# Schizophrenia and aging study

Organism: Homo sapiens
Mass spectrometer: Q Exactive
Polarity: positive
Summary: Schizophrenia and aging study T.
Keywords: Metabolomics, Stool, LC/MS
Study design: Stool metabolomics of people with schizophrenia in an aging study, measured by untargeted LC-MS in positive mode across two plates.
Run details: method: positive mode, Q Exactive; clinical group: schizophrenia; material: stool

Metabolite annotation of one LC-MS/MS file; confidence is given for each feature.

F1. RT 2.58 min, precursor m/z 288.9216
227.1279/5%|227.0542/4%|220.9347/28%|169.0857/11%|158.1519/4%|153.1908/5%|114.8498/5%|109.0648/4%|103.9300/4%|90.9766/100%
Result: No annotation.

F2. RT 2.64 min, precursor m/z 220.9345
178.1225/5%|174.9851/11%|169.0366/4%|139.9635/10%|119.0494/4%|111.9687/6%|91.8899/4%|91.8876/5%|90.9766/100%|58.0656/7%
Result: No confident match or formula.

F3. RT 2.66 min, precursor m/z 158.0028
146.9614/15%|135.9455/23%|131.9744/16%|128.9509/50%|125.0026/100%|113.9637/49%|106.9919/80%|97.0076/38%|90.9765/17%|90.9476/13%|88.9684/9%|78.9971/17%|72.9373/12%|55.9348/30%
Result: No annotation.

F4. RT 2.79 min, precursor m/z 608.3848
587.3810/4%|583.4652/4%|177.1126/10% <C8H17O4+>|133.0861/44% <C6H13O3+>|89.0597/100% <C4H9O2+>|87.0442/13% <C4H7O2+>
Result: HO-PEG13-OH, OCCOCCOCCOCCOCCOCCOCCOCCOCCOCCOCCOCCOCCO; C26H54O14, [M+NH4]+. No standard was run. Likely class: Organooxygen compounds.
Structure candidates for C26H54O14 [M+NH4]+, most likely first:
  96% HO-PEG13-OH, OCCOCCOCCOCCOCCOCCOCCOCCOCCOCCOCCOCCOCCO
  4% other

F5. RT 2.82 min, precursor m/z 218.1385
202.1158/15%|201.1125/100% <C10H17O4+ loss of NH3>|183.1018/50% <C10H15O3+ loss of H2O + NH3>|176.9718/12%|165.0909/34% <C10H13O2+ loss of 2 H2O + NH3>|155.1067/56% <C9H15O2+ loss of CH5NO2>|137.0963/40% <C9H13O+ loss of CH7NO3>|113.0598/73% <C6H9O2+>|111.0441/7% <C6H7O2+>|109.1013/21% <C8H13+>|97.0650/8% <C6H9O+>|90.9767/9%|82.9449/27%|80.9479/11%
Result: The ion is C10H20NO4+.

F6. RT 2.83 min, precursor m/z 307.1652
182.0814/21% <C9H12NO3+>|165.0739/9%|164.0705/100% <C9H10NO2+>|152.0706/17% <C8H10NO2+>|138.0916/32% <C8H12NO+>|136.0760/12% <C8H10NO+>|126.0914/5% <C7H12NO+>
Result: The ion is C16H23N2O4+.

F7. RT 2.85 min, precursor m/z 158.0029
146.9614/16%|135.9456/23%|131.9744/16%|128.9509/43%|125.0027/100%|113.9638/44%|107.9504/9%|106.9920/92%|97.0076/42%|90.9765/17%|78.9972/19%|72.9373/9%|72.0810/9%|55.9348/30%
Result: Unknown.

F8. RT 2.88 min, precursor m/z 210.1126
210.1126/49% <precursor>|194.1179/32%|192.1020/19% <C11H14NO2+ loss of H2O>|164.1069/20% <C10H14NO+ loss of CH2O2>|151.1117/27% <C10H15O+ loss of CHNO2>|149.0597/16% <C9H9O2+ loss of C2H7NO>|146.0300/15%|138.0915/38% <C8H12NO+ loss of C3H4O2>|124.1124/10% <C8H14N+ loss of C3H2O3>|124.0758/100% <C7H10NO+ loss of C4H6O2>|123.0805/10% <C8H11O+ loss of C3H5NO2>|109.1010/11% <C8H13+>|105.0337/14% <C7H5O+>|80.9480/21%
Result: The ion is C11H16NO3+.
